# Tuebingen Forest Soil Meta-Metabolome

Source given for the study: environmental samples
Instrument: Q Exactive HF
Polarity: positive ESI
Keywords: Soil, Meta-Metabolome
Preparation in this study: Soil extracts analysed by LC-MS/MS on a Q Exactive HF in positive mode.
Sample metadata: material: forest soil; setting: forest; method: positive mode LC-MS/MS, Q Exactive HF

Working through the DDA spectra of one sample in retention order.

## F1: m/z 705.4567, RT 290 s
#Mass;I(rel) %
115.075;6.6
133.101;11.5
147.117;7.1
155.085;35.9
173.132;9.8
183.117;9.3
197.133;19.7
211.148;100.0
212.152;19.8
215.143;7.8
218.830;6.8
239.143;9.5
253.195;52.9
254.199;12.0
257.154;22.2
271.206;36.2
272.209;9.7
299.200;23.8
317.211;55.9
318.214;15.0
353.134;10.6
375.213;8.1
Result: Ion formula C40H65O10+; adduct and structure open.
Peak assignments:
  m/z 317.211 C20H29O3+
  m/z 299.200 C20H27O2+
  m/z 271.206 C19H27O+
  m/z 257.154 C17H21O2+
  m/z 253.195 C19H25+
  m/z 239.143 C17H19O+
  m/z 215.143 C15H19O+
  m/z 211.148 C16H19+
  m/z 197.133 C15H17+
  m/z 183.117 C14H15+
  m/z 155.085 C12H11+
  m/z 115.075 C6H11O2+

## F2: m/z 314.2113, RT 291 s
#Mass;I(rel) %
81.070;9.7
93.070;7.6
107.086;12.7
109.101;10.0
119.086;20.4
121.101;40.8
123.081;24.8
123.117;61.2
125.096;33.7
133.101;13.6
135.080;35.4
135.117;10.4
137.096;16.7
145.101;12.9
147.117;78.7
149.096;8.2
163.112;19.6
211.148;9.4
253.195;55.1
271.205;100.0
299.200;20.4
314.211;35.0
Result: Ion formula probably C20H28NO2+.
Peak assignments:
  m/z 314.211 C20H28NO2+ precursor
  m/z 271.205 C19H27O+ (loss of HNCO)
  m/z 253.195 C19H25+ (loss of CH3NO2)
  m/z 211.148 C16H19+ (loss of C4H9NO2)
  m/z 163.112 C11H15O+ (loss of C9H13NO)
  m/z 137.096 C9H13O+ (loss of C11H15NO)
  m/z 135.080 C9H11O+ (loss of C11H17NO)
  m/z 125.096 C8H13O+ (loss of C12H15NO)
  m/z 123.081 C8H11O+ (loss of C12H17NO)
  m/z 119.086 C9H11+ (loss of C11H17NO2)
  m/z 109.101 C8H13+
  m/z 107.086 C8H11+
  m/z 93.070 C7H9+
  m/z 81.070 C6H9+

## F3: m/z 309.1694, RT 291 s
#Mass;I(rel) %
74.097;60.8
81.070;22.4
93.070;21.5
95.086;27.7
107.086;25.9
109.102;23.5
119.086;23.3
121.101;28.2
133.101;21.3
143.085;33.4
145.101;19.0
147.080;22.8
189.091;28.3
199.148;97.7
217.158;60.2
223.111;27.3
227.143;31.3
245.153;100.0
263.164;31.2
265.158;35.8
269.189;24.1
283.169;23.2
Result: Likely formula C17H24O5 ([M+H]+, ion C17H25O5+).
Possible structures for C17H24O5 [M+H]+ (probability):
  0.17 CC1(C(=O)O)CCCC2(C)C1CC(O)C1=CC(=O)CCC12O
  0.83 other
Peak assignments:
  m/z 263.164 C16H23O3+ (loss of CH2O2)
  m/z 245.153 C16H21O2+ (loss of CH2O2 + H2O)
  m/z 227.143 C16H19O+ (loss of CH6O4)
  m/z 223.111 C16H15O+ (loss of CH10O4)
  m/z 217.158 C15H21O+ (loss of C2H4O4)
  m/z 199.148 C15H19+ (loss of C2H6O5)
  m/z 189.091 C12H13O2+ (loss of C5H12O3)
  m/z 147.080 C10H11O+ (loss of C7H14O4)
  m/z 143.085 C11H11+ (loss of C6H14O5)
  m/z 119.086 C9H11+ (loss of C8H14O5)
  m/z 109.102 C8H13+
  m/z 107.086 C8H11+
  m/z 95.086 C7H11+
  m/z 93.070 C7H9+
  m/z 81.070 C6H9+

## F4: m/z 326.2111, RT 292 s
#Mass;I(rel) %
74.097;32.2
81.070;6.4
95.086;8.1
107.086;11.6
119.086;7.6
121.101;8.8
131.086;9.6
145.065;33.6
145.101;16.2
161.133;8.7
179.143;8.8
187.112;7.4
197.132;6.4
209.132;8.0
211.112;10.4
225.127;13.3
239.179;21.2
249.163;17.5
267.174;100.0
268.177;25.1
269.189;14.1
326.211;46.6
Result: Ion formula C21H28NO2+; adduct and structure open.
Peak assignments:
  m/z 326.211 C21H28NO2+ precursor
  m/z 267.174 C19H23O+ (loss of C2H5NO)
  m/z 249.163 C19H21+ (loss of C2H7NO2)
  m/z 239.179 C18H23+ (loss of C3H5NO2)
  m/z 225.127 C16H17O+ (loss of C5H11NO)
  m/z 211.112 C15H15O+ (loss of C6H13NO)
  m/z 209.132 C16H17+ (loss of C5H11NO2)
  m/z 197.132 C15H17+ (loss of C6H11NO2)
  m/z 187.112 C13H15O+ (loss of C8H13NO)
  m/z 179.143 C12H19O+ (loss of C9H9NO)
  m/z 161.133 C12H17+ (loss of C9H11NO2)
  m/z 145.065 C10H9O+ (loss of C11H19NO)
  m/z 119.086 C9H11+
  m/z 107.086 C8H11+
  m/z 95.086 C7H11+
  m/z 81.070 C6H9+
  m/z 74.097 C4H12N+

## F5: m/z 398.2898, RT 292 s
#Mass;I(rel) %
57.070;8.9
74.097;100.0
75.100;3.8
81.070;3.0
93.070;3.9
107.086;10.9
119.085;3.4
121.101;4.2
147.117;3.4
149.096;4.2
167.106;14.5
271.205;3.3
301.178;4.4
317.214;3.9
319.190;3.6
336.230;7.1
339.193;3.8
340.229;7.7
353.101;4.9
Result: Ion formula C22H40NO5+; adduct and structure open.
Peak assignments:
  m/z 167.106 C10H15O2+
  m/z 107.086 C8H11+
  m/z 74.097 C4H12N+
  m/z 57.070 C4H9+

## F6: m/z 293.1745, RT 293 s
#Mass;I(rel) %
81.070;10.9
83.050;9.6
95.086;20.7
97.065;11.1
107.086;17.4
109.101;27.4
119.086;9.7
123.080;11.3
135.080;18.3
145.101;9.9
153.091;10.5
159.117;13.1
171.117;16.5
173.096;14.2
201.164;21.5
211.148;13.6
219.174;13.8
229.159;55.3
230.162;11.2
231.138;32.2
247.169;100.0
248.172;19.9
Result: Likely formula C17H24O4 ([M+H]+, ion C17H25O4+).
Possible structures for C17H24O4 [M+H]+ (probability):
  0.40 Aquilarabietic acid K, CC1(C(=O)O)CCCC2(C)C3CCC(=O)CC3C(=O)CC12
  0.06 CC1(C(=O)O)CCCC2(C)C1CCC13OC1C(=O)CCC23
  0.05 CC1(C(=O)O)CCCC2(C)C1CCC1=CC(=O)CCC12O
  0.49 other
Peak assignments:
  m/z 247.169 C16H23O2+ (loss of CH2O2)
  m/z 231.138 C15H19O2+ (loss of C2H6O2)
  m/z 229.159 C16H21O+ (loss of CH2O2 + H2O)
  m/z 219.174 C15H23O+ (loss of C2H2O3)
  m/z 211.148 C16H19+ (loss of CH6O4)
  m/z 201.164 C15H21+ (loss of C2H4O4)
  m/z 173.096 C12H13O+ (loss of C5H12O3)
  m/z 171.117 C13H15+ (loss of C4H10O4)
  m/z 153.091 C9H13O2+ (loss of C8H12O2)
  m/z 135.080 C9H11O+ (loss of C8H14O3)
  m/z 123.080 C8H11O+ (loss of C9H14O3)
  m/z 119.086 C9H11+ (loss of C8H14O4)
  m/z 109.101 C8H13+ (loss of C9H12O4)
  m/z 107.086 C8H11+ (loss of C9H14O4)
  m/z 97.065 C6H9O+ (loss of C11H16O3)
  m/z 95.086 C7H11+ (loss of C10H14O4)
  m/z 83.050 C5H7O+
  m/z 81.070 C6H9+

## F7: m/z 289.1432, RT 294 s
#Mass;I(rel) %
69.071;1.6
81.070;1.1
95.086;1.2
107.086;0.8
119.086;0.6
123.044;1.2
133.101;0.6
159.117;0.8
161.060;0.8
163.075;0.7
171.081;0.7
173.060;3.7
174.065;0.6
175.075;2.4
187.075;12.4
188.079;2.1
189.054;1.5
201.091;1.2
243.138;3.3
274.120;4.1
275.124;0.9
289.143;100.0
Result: Ion formula C17H21O4+; adduct and structure open.
Possible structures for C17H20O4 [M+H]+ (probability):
  0.24 CC1(C(=O)O)CCCC2(C)c3ccc(O)cc3C(=O)CC12
  0.15 CC1(C)CCCC2(C)c3cc(O)c(O)cc3C(=O)C(=O)C12
  0.61 other
Peak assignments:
  m/z 289.143 C17H21O4+ precursor
  m/z 274.120 C16H18O4+•
  m/z 243.138 C16H19O2+ (loss of CH2O2)
  m/z 201.091 C13H13O2+ (loss of C4H8O2)
  m/z 189.054 C11H9O3+ (loss of C6H12O)
  m/z 187.075 C12H11O2+ (loss of C5H10O2)
  m/z 175.075 C11H11O2+ (loss of C6H10O2)
  m/z 173.060 C11H9O2+ (loss of C6H12O2)
  m/z 171.081 C12H11O+ (loss of C5H10O3)
  m/z 163.075 C10H11O2+ (loss of C7H10O2)
  m/z 161.060 C10H9O2+ (loss of C7H12O2)
  m/z 123.044 C7H7O2+ (loss of C10H14O2)
  m/z 119.086 C9H11+ (loss of C8H10O4)
  m/z 107.086 C8H11+ (loss of C9H10O4)
  m/z 95.086 C7H11+ (loss of C10H10O4)
  m/z 81.070 C6H9+
  m/z 69.071 C5H9+

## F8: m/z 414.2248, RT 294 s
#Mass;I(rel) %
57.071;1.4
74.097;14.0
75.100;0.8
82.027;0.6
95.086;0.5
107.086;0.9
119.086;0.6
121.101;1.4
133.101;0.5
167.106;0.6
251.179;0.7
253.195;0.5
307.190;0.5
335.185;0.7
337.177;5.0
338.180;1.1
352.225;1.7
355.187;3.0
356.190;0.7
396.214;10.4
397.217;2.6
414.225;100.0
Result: Ion formula C22H33NNaO5+; adduct and structure open. This ion alone may not settle the call.
Peak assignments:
  m/z 414.225 C22H33NNaO5+ precursor
  m/z 396.214 C22H31NNaO4+ (loss of H2O)
  m/z 352.225 C21H31NNaO2+ (loss of CH2O3)
  m/z 335.185 C19H27O5+ (loss of C3H6NNa)
  m/z 251.179 C19H23+ (loss of C3H10NNaO5)
  m/z 167.106 C10H15O2+
  m/z 107.086 C8H11+
  m/z 82.027 C2H5NNaO+
  m/z 74.097 C4H12N+
  m/z 57.071 C4H9+

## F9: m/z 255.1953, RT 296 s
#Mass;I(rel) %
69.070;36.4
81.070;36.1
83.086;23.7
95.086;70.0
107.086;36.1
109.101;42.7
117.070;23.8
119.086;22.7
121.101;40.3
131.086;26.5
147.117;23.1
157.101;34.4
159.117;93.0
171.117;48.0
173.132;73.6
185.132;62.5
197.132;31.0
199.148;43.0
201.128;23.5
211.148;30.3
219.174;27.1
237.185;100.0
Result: Ion formula C15H27O3+; adduct and structure open.
Peak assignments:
  m/z 237.185 C15H25O2+ (loss of H2O)
  m/z 219.174 C15H23O+ (loss of 2 H2O)
  m/z 185.132 C14H17+ (loss of CH10O3)
  m/z 171.117 C13H15+ (loss of C2H12O3)
  m/z 157.101 C12H13+ (loss of C3H14O3)
  m/z 119.086 C9H11+ (loss of C6H16O3)
  m/z 117.070 C9H9+ (loss of C6H18O3)
  m/z 109.101 C8H13+ (loss of C7H14O3)
  m/z 107.086 C8H11+ (loss of C7H16O3)
  m/z 95.086 C7H11+ (loss of C8H16O3)
  m/z 83.086 C6H11+ (loss of C9H16O3)
  m/z 81.070 C6H9+ (loss of C9H18O3)
  m/z 69.070 C5H9+ (loss of C10H18O3)

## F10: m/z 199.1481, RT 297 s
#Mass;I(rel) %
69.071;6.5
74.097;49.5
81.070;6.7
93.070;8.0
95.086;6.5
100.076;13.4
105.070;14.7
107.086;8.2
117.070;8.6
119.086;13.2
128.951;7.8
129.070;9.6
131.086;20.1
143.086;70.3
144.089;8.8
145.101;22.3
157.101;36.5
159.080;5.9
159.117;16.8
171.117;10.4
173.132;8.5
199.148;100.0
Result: Ion formula C15H19+; adduct and structure open.
Peak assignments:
  m/z 199.148 C15H19+ precursor
  m/z 171.117 C13H15+ (loss of C2H4)
  m/z 157.101 C12H13+ (loss of C3H6)
  m/z 143.086 C11H11+ (loss of C4H8)
  m/z 129.070 C10H9+ (loss of C5H10)
  m/z 119.086 C9H11+ (loss of C6H8)
  m/z 117.070 C9H9+ (loss of C6H10)
  m/z 107.086 C8H11+ (loss of C7H8)
  m/z 105.070 C8H9+ (loss of C7H10)
  m/z 95.086 C7H11+ (loss of C8H8)
  m/z 93.070 C7H9+ (loss of C8H10)
  m/z 81.070 C6H9+ (loss of C9H10)
  m/z 69.071 C5H9+ (loss of C10H10)

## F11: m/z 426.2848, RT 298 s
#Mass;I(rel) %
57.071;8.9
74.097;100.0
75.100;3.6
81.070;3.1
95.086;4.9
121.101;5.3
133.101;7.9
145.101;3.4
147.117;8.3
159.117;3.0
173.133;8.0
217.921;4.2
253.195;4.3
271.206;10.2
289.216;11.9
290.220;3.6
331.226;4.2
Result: Ion formula C23H40NO6+; adduct and structure open.
Peak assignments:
  m/z 289.216 C19H29O2+ (loss of C4H11NO4)
  m/z 95.086 C7H11+
  m/z 57.071 C4H9+

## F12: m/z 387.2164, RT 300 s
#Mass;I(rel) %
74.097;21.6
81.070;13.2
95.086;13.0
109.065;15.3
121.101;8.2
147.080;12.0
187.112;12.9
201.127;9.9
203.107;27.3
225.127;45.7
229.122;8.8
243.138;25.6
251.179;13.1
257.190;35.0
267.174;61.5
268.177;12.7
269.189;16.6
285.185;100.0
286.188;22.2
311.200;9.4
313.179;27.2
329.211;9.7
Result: Ion formula C23H31O5+; adduct and structure open. Class: Prenol lipids.
Possible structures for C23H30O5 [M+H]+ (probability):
  0.10 COC(=O)C1(C)CCCC2(C)c3cc(OC(C)=O)c(C(C)C)cc3C(=O)CC12
  0.90 other
Peak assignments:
  m/z 329.211 C21H29O3+ (loss of C2H2O2)
  m/z 313.179 C20H25O3+ (loss of C3H6O2)
  m/z 285.185 C19H25O2+ (loss of C4H6O3)
  m/z 267.174 C19H23O+ (loss of C4H8O4)
  m/z 257.190 C18H25O+ (loss of C5H6O4)
  m/z 251.179 C19H23+ (loss of C4H8O5)
  m/z 243.138 C16H19O2+ (loss of C7H12O3)
  m/z 229.122 C15H17O2+ (loss of C8H14O3)
  m/z 225.127 C16H17O+ (loss of C7H14O4)
  m/z 203.107 C13H15O2+ (loss of C10H16O3)
  m/z 201.127 C14H17O+ (loss of C9H14O4)
  m/z 187.112 C13H15O+
  m/z 147.080 C10H11O+
  m/z 109.065 C7H9O+
  m/z 95.086 C7H11+
  m/z 81.070 C6H9+

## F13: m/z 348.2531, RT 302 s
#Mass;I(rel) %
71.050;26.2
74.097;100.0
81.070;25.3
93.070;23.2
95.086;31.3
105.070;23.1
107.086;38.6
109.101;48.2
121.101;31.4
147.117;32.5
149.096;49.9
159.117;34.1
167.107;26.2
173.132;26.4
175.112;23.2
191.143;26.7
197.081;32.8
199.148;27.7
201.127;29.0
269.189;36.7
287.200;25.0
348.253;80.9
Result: Ion formula C21H34NO3+; adduct and structure open.
Peak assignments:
  m/z 348.253 C21H34NO3+ precursor
  m/z 287.200 C19H27O2+ (loss of C2H7NO)
  m/z 201.127 C14H17O+ (loss of C7H17NO2)
  m/z 199.148 C15H19+ (loss of C6H15NO3)
  m/z 191.143 C13H19O+ (loss of C8H15NO2)
  m/z 175.112 C12H15O+ (loss of C9H19NO2)
  m/z 167.107 C10H15O2+ (loss of C11H19NO)
  m/z 109.101 C8H13+
  m/z 107.086 C8H11+
  m/z 105.070 C8H9+
  m/z 95.086 C7H11+
  m/z 93.070 C7H9+
  m/z 81.070 C6H9+
  m/z 71.050 C4H7O+

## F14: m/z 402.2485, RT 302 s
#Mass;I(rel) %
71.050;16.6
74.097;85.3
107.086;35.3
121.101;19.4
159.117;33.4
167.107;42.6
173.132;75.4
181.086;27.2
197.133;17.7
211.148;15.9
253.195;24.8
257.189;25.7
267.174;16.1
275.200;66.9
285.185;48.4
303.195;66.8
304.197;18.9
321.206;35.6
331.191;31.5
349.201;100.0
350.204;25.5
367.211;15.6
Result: Ion formula C20H36NO7+; adduct and structure open.
Peak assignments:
  m/z 367.211 C20H31O6+ (loss of H2O + NH3)
  m/z 349.201 C20H29O5+ (loss of 2 H2O + NH3)
  m/z 331.191 C20H27O4+ (loss of H9NO3)
  m/z 321.206 C19H29O4+ (loss of CH7NO3)
  m/z 303.195 C19H27O3+ (loss of CH9NO4)
  m/z 285.185 C19H25O2+ (loss of CH11NO5)
  m/z 275.200 C18H27O2+ (loss of C2H9NO5)
  m/z 267.174 C19H23O+ (loss of CH13NO6)
  m/z 257.189 C18H25O+ (loss of C2H11NO6)
  m/z 253.195 C19H25+ (loss of CH11NO7)
  m/z 211.148 C16H19+ (loss of C4H17NO7)
  m/z 197.133 C15H17+
  m/z 181.086 C10H13O3+
  m/z 167.107 C10H15O2+
  m/z 107.086 C8H11+
  m/z 71.050 C4H7O+

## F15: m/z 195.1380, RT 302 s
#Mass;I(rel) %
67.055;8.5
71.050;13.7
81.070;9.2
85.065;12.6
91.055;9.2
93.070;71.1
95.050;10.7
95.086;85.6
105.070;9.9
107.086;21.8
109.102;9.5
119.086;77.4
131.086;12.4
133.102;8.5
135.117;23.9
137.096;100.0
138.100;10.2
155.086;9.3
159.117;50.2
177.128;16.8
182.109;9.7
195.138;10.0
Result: Ion formula C12H19O2+; adduct and structure open.
Peak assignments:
  m/z 195.138 C12H19O2+ precursor
  m/z 177.128 C12H17O+ (loss of H2O)
  m/z 137.096 C9H13O+ (loss of C3H6O)
  m/z 119.086 C9H11+ (loss of C3H8O2)
  m/z 109.102 C8H13+ (loss of C4H6O2)
  m/z 107.086 C8H11+ (loss of C4H8O2)
  m/z 105.070 C8H9+ (loss of C4H10O2)
  m/z 95.086 C7H11+ (loss of C5H8O2)
  m/z 95.050 C6H7O+ (loss of C6H12O)
  m/z 93.070 C7H9+ (loss of C5H10O2)
  m/z 91.055 C7H7+ (loss of C5H12O2)
  m/z 85.065 C5H9O+ (loss of C7H10O)
  m/z 81.070 C6H9+ (loss of C6H10O2)
  m/z 71.050 C4H7O+ (loss of C8H12O)
  m/z 67.055 C5H7+ (loss of C7H12O2)

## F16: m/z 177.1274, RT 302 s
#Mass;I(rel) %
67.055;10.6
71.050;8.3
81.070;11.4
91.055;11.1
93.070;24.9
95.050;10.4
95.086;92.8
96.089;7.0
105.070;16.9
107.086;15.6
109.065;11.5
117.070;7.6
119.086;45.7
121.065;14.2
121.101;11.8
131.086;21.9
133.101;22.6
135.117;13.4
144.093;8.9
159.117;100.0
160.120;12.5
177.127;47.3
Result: Ion formula C12H17O+; adduct and structure open.
Peak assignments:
  m/z 177.127 C12H17O+ precursor
  m/z 121.065 C8H9O+ (loss of C4H8)
  m/z 119.086 C9H11+ (loss of C3H6O)
  m/z 117.070 C9H9+ (loss of C3H8O)
  m/z 109.065 C7H9O+ (loss of C5H8)
  m/z 107.086 C8H11+ (loss of C4H6O)
  m/z 105.070 C8H9+ (loss of C4H8O)
  m/z 95.086 C7H11+ (loss of C5H6O)
  m/z 95.050 C6H7O+ (loss of C6H10)
  m/z 93.070 C7H9+ (loss of C5H8O)
  m/z 91.055 C7H7+ (loss of C5H10O)
  m/z 81.070 C6H9+ (loss of C6H8O)
  m/z 71.050 C4H7O+ (loss of C8H10)
  m/z 67.055 C5H7+ (loss of C7H10O)

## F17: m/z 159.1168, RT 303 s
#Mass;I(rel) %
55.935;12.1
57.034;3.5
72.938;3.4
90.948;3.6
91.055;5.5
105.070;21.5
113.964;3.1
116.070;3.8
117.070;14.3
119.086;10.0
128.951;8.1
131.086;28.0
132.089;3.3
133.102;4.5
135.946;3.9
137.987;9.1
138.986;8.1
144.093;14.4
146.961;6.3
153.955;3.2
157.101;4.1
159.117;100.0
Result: Ion formula C12H15+; adduct and structure open.
Possible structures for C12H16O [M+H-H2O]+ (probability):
  0.09 4,6-dimethyl-1,2,3,4-tetrahydronaphthalen-1-ol, Cc1ccc2c(c1)C(C)CCC2O
  0.09 1,6-dimethyl-3,4-dihydro-2H-naphthalen-1-ol, Cc1ccc2c(c1)CCCC2(C)O
  0.05 4,5-dimethyl-1,2,3,4-tetrahydronaphthalen-1-ol, Cc1cccc2c1C(C)CCC2O
  0.03 2,2,5-trimethyl-1,3-dihydroinden-1-ol, Cc1ccc2c(c1)CC(C)(C)C2O
  0.74 other
Peak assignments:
  m/z 144.093 C11H12+•
  m/z 119.086 C9H11+ (loss of C3H4)
  m/z 117.070 C9H9+ (loss of C3H6)
  m/z 105.070 C8H9+ (loss of C4H6)
  m/z 91.055 C7H7+ (loss of C5H8)

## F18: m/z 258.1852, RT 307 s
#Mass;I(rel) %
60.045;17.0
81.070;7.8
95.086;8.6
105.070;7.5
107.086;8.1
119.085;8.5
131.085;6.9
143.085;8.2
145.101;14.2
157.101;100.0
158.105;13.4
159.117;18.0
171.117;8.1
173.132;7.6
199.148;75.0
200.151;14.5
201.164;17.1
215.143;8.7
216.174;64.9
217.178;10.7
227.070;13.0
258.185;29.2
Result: Ion formula C17H24NO+; adduct and structure open.
Peak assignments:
  m/z 258.185 C17H24NO+ precursor
  m/z 216.174 C15H22N+ (loss of C2H2O)
  m/z 215.143 C15H19O+ (loss of C2H5N)
  m/z 201.164 C15H21+ (loss of C2H3NO)
  m/z 199.148 C15H19+ (loss of C2H5NO)
  m/z 171.117 C13H15+ (loss of C4H9NO)
  m/z 157.101 C12H13+ (loss of C5H11NO)
  m/z 143.085 C11H11+ (loss of C6H13NO)
  m/z 119.085 C9H11+ (loss of C8H13NO)
  m/z 107.086 C8H11+ (loss of C9H13NO)
  m/z 105.070 C8H9+ (loss of C9H15NO)
  m/z 95.086 C7H11+ (loss of C10H13NO)
  m/z 81.070 C6H9+ (loss of C11H15NO)
  m/z 60.045 C2H6NO+ (loss of C15H18)

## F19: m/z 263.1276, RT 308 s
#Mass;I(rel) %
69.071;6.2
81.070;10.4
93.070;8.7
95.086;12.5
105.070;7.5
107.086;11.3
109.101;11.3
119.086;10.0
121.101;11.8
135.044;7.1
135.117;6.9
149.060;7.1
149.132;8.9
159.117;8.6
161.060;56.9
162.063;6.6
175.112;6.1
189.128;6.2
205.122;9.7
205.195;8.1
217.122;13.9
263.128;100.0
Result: Ion formula C15H19O4+; adduct and structure open.
Peak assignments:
  m/z 263.128 C15H19O4+ precursor
  m/z 217.122 C14H17O2+ (loss of CH2O2)
  m/z 205.122 C13H17O2+ (loss of C2H2O2)
  m/z 189.128 C13H17O+ (loss of C2H2O3)
  m/z 175.112 C12H15O+ (loss of C3H4O3)
  m/z 161.060 C10H9O2+ (loss of C5H10O2)
  m/z 149.132 C11H17+ (loss of C4H2O4)
  m/z 149.060 C9H9O2+ (loss of C6H10O2)
  m/z 135.044 C8H7O2+ (loss of C7H12O2)
  m/z 119.086 C9H11+ (loss of C6H8O4)
  m/z 109.101 C8H13+ (loss of C7H6O4)
  m/z 107.086 C8H11+ (loss of C7H8O4)
  m/z 105.070 C8H9+ (loss of C7H10O4)
  m/z 95.086 C7H11+ (loss of C8H8O4)
  m/z 93.070 C7H9+ (loss of C8H10O4)
  m/z 81.070 C6H9+ (loss of C9H10O4)
  m/z 69.071 C5H9+ (loss of C10H10O4)

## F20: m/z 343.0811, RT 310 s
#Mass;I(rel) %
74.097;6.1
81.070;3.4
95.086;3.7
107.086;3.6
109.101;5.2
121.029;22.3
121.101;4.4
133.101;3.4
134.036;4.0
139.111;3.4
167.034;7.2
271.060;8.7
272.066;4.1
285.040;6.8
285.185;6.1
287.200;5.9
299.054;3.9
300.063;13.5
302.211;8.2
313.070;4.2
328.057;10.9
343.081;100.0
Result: Likely formula C18H14O7 ([M+H]+, ion C18H15O7+).
Possible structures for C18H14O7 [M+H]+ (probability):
  0.07 COc1cc(O)c2c(=O)c3c(oc2c1)-c1cc(OC)c(O)cc1CO3
  0.05 COC1=CC(=O)C(c2cc(=O)c3c(OC)cc(OC)cc3o2)=CC1=O
  0.88 other
Peak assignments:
  m/z 343.081 C18H15O7+ precursor
  m/z 328.057 C17H12O7+•
  m/z 313.070 C17H13O6+ (loss of CH2O)
  m/z 300.063 C16H12O6+•
  m/z 285.040 C15H9O6+ (loss of C3H6O)
  m/z 271.060 C15H11O5+ (loss of C3H4O2)
  m/z 167.034 C8H7O4+ (loss of C10H8O3)
  m/z 134.036 C8H6O2+•
  m/z 121.029 C7H5O2+
  m/z 81.070 C6H9+

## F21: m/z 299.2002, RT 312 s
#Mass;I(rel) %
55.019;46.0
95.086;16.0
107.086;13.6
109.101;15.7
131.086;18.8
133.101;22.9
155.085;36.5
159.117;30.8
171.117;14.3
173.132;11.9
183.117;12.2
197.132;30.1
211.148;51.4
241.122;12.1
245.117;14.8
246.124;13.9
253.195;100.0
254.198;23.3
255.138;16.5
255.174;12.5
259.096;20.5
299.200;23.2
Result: Ion formula C20H27O2+; adduct and structure open.
Possible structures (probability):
  0.27 CC(C)c1ccc2c(c1)C(O)CC1C(C)(C(=O)O)CCCC21C as [M+H-H2O]+
  0.11 CC(C)c1ccc2c(c1)CC1OC(=O)C3(C)CCCC2(C)C13 as [M+H]+
  0.05 CC(C)c1ccc2c(c1)CC=C1C(C)(C(=O)O)CCCC12C as [M+H]+
  0.57 other
Peak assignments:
  m/z 299.200 C20H27O2+ precursor
  m/z 255.174 C18H23O+ (loss of C2H4O)
  m/z 255.138 C17H19O2+ (loss of C3H8)
  m/z 253.195 C19H25+ (loss of CH2O2)
  m/z 241.122 C16H17O2+ (loss of C4H10)
  m/z 211.148 C16H19+ (loss of C4H8O2)
  m/z 197.132 C15H17+ (loss of C5H10O2)
  m/z 183.117 C14H15+ (loss of C6H12O2)
  m/z 171.117 C13H15+ (loss of C7H12O2)
  m/z 155.085 C12H11+ (loss of C8H16O2)
  m/z 109.101 C8H13+ (loss of C12H14O2)
  m/z 107.086 C8H11+ (loss of C12H16O2)
  m/z 95.086 C7H11+
  m/z 55.019 C3H3O+

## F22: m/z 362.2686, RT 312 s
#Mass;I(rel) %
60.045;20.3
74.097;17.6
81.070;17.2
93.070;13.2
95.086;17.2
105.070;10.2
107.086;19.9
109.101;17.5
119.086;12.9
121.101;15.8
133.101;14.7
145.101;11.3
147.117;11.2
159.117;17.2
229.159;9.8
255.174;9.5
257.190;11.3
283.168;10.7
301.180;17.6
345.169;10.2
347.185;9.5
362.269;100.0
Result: Ion formula C22H36NO3+; adduct and structure open.
Peak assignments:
  m/z 362.269 C22H36NO3+ precursor
  m/z 257.190 C18H25O+ (loss of C4H11NO2)
  m/z 229.159 C16H21O+ (loss of C6H15NO2)
  m/z 119.086 C9H11+
  m/z 109.101 C8H13+
  m/z 107.086 C8H11+
  m/z 105.070 C8H9+
  m/z 95.086 C7H11+
  m/z 93.070 C7H9+
  m/z 81.070 C6H9+
  m/z 74.097 C4H12N+
  m/z 60.045 C2H6NO+

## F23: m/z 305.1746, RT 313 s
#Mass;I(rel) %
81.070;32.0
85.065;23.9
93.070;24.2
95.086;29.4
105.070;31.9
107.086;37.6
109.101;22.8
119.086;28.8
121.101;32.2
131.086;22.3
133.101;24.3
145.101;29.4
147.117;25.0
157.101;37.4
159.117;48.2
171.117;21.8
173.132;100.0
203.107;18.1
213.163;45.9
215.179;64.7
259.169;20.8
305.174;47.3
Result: Ion formula C18H25O4+; adduct and structure open.
Peak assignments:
  m/z 305.174 C18H25O4+ precursor
  m/z 259.169 C17H23O2+ (loss of CH2O2)
  m/z 215.179 C16H23+ (loss of C2H2O4)
  m/z 213.163 C16H21+ (loss of C2H4O4)
  m/z 203.107 C13H15O2+ (loss of C5H10O2)
  m/z 171.117 C13H15+ (loss of C5H10O4)
  m/z 157.101 C12H13+ (loss of C6H12O4)
  m/z 119.086 C9H11+ (loss of C9H14O4)
  m/z 109.101 C8H13+ (loss of C10H12O4)
  m/z 107.086 C8H11+ (loss of C10H14O4)
  m/z 105.070 C8H9+
  m/z 95.086 C7H11+
  m/z 93.070 C7H9+
  m/z 85.065 C5H9O+
  m/z 81.070 C6H9+

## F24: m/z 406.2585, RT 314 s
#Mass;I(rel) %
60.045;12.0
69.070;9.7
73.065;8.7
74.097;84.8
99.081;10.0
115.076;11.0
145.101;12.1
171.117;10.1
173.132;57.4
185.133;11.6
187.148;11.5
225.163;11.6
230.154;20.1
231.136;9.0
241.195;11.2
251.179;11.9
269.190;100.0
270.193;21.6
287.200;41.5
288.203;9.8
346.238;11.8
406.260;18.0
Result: Ion formula C23H36NO5+; adduct and structure open.
Peak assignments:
  m/z 406.260 C23H36NO5+ precursor
  m/z 346.238 C21H32NO3+ (loss of C2H4O2)
  m/z 269.190 C19H25O+ (loss of C4H11NO4)
  m/z 241.195 C18H25+ (loss of C5H11NO5)
  m/z 230.154 C15H20NO+ (loss of C8H16O4)
  m/z 225.163 C17H21+ (loss of C6H15NO5)
  m/z 187.148 C14H19+
  m/z 185.133 C14H17+
  m/z 171.117 C13H15+
  m/z 115.076 C6H11O2+
  m/z 99.081 C6H11O+
  m/z 74.097 C4H12N+
  m/z 73.065 C4H9O+
  m/z 69.070 C5H9+
  m/z 60.045 C2H6NO+

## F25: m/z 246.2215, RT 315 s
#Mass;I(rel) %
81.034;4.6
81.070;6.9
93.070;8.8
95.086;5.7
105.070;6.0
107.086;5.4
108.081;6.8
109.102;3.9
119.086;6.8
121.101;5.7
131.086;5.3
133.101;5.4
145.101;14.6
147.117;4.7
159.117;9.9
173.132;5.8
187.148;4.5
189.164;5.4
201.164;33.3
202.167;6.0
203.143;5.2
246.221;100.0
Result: Ion formula C17H28N+; adduct and structure open.
Peak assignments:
  m/z 246.221 C17H28N+ precursor
  m/z 201.164 C15H21+ (loss of C2H7N)
  m/z 189.164 C14H21+ (loss of C3H7N)
  m/z 187.148 C14H19+ (loss of C3H9N)
  m/z 119.086 C9H11+ (loss of C8H17N)
  m/z 109.102 C8H13+ (loss of C9H15N)
  m/z 108.081 C7H10N+ (loss of C10H18)
  m/z 107.086 C8H11+ (loss of C9H17N)
  m/z 105.070 C8H9+ (loss of C9H19N)
  m/z 95.086 C7H11+ (loss of C10H17N)
  m/z 93.070 C7H9+ (loss of C10H19N)
  m/z 81.070 C6H9+ (loss of C11H19N)
